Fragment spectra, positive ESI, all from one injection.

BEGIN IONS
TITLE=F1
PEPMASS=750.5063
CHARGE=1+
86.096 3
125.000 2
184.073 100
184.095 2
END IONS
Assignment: Likely formula C42H72NO8P ([M+H]+, ion C42H73NO8P+). (p = 0.94). Retention 371 s. Energy setting: 30.
Peak assignments: m/z 184.073 C5H15NO4P+

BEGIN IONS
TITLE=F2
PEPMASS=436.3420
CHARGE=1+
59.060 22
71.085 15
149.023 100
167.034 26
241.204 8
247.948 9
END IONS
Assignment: Likely formula C26H42O4 ([M+NH4]+, ion C26H46NO4+). Class: Benzene and substituted derivatives. (p = 0.93). Retention 374 s. Energy setting: 30.
Peak assignments: m/z 167.034 C8H7O4+ | m/z 149.023 C8H5O3+ | m/z 71.085 C5H11+

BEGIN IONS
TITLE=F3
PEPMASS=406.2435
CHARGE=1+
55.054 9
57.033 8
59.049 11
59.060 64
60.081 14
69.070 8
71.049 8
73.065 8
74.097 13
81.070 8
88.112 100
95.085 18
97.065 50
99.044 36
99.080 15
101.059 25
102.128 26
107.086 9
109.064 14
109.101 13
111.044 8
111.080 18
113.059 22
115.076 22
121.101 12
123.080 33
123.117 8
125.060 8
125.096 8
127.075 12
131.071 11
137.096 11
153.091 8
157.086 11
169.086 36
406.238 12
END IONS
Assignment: Composition C19H36NO8+; not identified further. (p = 0.91). Retention 375 s. Energy setting: 30.
Peak assignments: m/z 169.086 C9H13O3+ | m/z 157.086 C8H13O3+ | m/z 153.091 C9H13O2+ | m/z 137.096 C9H13O+ | m/z 131.071 C6H11O3+ | m/z 127.075 C7H11O2+ | m/z 125.096 C8H13O+ | m/z 125.060 C7H9O2+ | m/z 123.117 C9H15+ | m/z 123.080 C8H11O+ | m/z 121.101 C9H13+ | m/z 115.076 C6H11O2+ | m/z 113.059 C6H9O2+ | m/z 111.080 C7H11O+ | m/z 111.044 C6H7O2+ | m/z 109.101 C8H13+ | m/z 109.064 C7H9O+ | m/z 107.086 C8H11+ | m/z 101.059 C5H9O2+ | m/z 99.080 C6H11O+ | m/z 99.044 C5H7O2+ | m/z 97.065 C6H9O+ | m/z 95.085 C7H11+ | m/z 81.070 C6H9+ | m/z 73.065 C4H9O+ | m/z 71.049 C4H7O+ | m/z 69.070 C5H9+ | m/z 59.049 C3H7O+ | m/z 57.033 C3H5O+ | m/z 55.054 C4H7+

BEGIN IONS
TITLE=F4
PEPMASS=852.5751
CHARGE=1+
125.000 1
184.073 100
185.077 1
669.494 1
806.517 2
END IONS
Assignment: Composition C47H83NO10P+; not identified further. (p = 0.98). Retention 376 s. Energy setting: 30.
Peak assignments: m/z 184.073 C5H15NO4P+

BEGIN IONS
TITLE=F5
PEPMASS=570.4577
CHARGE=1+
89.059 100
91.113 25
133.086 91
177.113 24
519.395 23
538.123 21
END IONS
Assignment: Likely formula C29H60O9 ([M+NH4]+, ion C29H64NO9+). Class: Organooxygen compounds. (p = 0.91). Retention 384 s. Energy setting: 30.
Peak assignments: m/z 133.086 C6H13O3+ | m/z 89.059 C4H9O2+
Chance of each structure for C29H60O9 [M+NH4]+: CCCCCCCCCCCC(C)OCCOCCOCCOCCOCCOCCOCCOCCO (0.26) | CCCCCCCCCCCCCOCCOCCOCCOCCOCCOCCOCCOCCO (0.14) | CCCCCCCCCCC(CC)OCCOCCOCCOCCOCCOCCOCCOCCO (in silico) (0.04) | CCCCCCC(CCCCCC)OCCOCCOCCOCCOCCOCCOCCOCCO (in silico) (0.03) | something else (0.53)

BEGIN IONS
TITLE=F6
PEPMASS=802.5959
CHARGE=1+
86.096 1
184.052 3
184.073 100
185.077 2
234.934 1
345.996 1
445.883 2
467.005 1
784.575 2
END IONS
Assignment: Lipid PC 36:2;O (C44H84NO9P, [M+H]+); chains and positions are not fixed. (p = 0.92). Retention 385 s. Energy setting: 30.
Peak assignments: m/z 184.073 C5H15NO4P+

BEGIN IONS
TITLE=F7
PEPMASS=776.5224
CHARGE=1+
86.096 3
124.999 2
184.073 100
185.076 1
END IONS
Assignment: Likely formula C44H74NO8P ([M+H]+, ion C44H75NO8P+). Class: Glycerophospholipids. (p = 0.98). Retention 386 s. Energy setting: 30.
Peak assignments: m/z 184.073 C5H15NO4P+

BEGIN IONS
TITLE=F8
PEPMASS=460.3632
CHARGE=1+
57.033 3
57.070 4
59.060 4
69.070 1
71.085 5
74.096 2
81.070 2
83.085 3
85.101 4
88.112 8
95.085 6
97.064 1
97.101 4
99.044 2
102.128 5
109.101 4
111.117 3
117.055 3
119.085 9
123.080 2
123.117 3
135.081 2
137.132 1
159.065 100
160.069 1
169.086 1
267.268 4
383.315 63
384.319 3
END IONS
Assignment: Composition C25H50NO6+; not identified further. Class: Glycerolipids. (p = 0.99). Retention 389 s. Energy setting: 30.
Peak assignments: m/z 383.315 C23H43O4+ (C2H7NO2 lost) | m/z 267.268 C18H35O+ (C7H15NO5 lost) | m/z 159.065 C7H11O4+ | m/z 119.085 C9H11+ | m/z 95.085 C7H11+ | m/z 71.085 C5H11+ | m/z 57.070 C4H9+

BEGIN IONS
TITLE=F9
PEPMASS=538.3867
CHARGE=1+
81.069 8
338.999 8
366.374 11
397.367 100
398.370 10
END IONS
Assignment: LPE 22:0, C27H56NO7P, [M+H]+; lysophosphatidylethanolamine by its class-specific fragments. Retention 390 s. Energy setting: 30.
Peak assignments: m/z 397.367 C25H49O3+ (C2H8NO4P lost) | m/z 81.069 C6H9+

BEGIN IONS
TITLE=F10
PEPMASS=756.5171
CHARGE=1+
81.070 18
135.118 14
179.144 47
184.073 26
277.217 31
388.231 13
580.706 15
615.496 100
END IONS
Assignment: Composition C41H75NO9P+; not identified further. Class: Glycerophospholipids. (p = 0.98). Retention 390 s. Energy setting: 30.
Peak assignments: m/z 615.496 C39H67O5+ (C2H8NO4P lost) | m/z 184.073 C5H15NO4P+ | m/z 179.144 C12H19O+ | m/z 81.070 C6H9+

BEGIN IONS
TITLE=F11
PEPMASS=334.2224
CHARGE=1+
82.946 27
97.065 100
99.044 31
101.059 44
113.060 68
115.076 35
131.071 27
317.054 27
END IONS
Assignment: Composition C16H32NO6+; not identified further. (p = 0.95). Retention 394 s. Energy setting: 30.
Peak assignments: m/z 131.071 C6H11O3+ | m/z 115.076 C6H11O2+ | m/z 113.060 C6H9O2+ | m/z 101.059 C5H9O2+ | m/z 99.044 C5H7O2+ | m/z 97.065 C6H9O+

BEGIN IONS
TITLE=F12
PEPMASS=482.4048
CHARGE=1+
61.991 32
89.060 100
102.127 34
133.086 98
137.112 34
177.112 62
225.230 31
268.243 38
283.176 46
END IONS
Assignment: Composition C25H56NO7+; not identified further. Class: Organooxygen compounds. (p = 0.98). Retention 395 s. Energy setting: 30.

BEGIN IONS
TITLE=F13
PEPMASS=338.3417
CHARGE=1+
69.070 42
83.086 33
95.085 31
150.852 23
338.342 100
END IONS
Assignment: Composition C22H44NO+; not identified further. (p = 0.92). Retention 395 s. Energy setting: 30.
Peak assignments: m/z 338.342 precursor | m/z 95.085 C7H11+ | m/z 83.086 C6H11+ | m/z 69.070 C5H9+
Chance of each structure for C22H43NO [M+H]+: 4-[(Z)-octadec-9-enyl]morpholine, CCCCCCCCC=CCCCCCCCCN1CCOCC1 (0.09) | something else (0.91)

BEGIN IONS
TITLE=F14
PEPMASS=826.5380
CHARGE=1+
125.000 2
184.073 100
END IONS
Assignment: Lipid PC 40:10 (C48H76NO8P, [M+H]+); chains and positions are not fixed. (p = 0.99). Retention 397 s. Energy setting: 30.
Peak assignments: m/z 184.073 C5H15NO4P+

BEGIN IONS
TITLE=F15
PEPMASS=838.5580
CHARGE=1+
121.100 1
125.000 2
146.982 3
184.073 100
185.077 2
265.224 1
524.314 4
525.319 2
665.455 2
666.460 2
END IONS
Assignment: Composition C46H81NO10P+; not identified further. Class: Glycerophospholipids. (p = 0.97). Retention 397 s. Energy setting: 30.
Peak assignments: m/z 184.073 C5H15NO4P+

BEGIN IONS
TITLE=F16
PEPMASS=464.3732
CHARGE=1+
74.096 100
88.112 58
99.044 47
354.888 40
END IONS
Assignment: Composition C28H50NO4+; not identified further. (p = 0.91). Retention 407 s. Energy setting: 30.
Peak assignments: m/z 99.044 C5H7O2+ | m/z 88.112 C5H14N+ | m/z 74.096 C4H12N+

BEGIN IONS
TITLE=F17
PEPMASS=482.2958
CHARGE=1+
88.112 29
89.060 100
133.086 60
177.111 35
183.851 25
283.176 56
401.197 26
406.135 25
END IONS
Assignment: Composition C22H44NO10+; not identified further. (p = 0.97). Retention 407 s. Energy setting: 30.
Peak assignments: m/z 177.111 C8H17O4+ | m/z 133.086 C6H13O3+ | m/z 89.060 C4H9O2+ | m/z 88.112 C5H14N+

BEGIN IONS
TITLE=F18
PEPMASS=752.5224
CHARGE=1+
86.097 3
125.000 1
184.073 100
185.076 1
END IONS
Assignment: Likely formula C42H74NO8P ([M+H]+, ion C42H75NO8P+). (p = 0.99). Retention 414 s. Energy setting: 30.
Peak assignments: m/z 184.073 C5H15NO4P+

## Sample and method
Organism or sample type: Caenorhabditis elegans
MS platform: Thermo Orbitrap ID-X Tribrid
Sample metadata: medium: NGM plates with OP50, 51 mM NaCl; material: whole worms (day 1 adults); time: day 1 adult; genotype: osm-8(dr170) mutant; method: positive mode lipidomics, C18; sample source: C.Elegans tissue
Title: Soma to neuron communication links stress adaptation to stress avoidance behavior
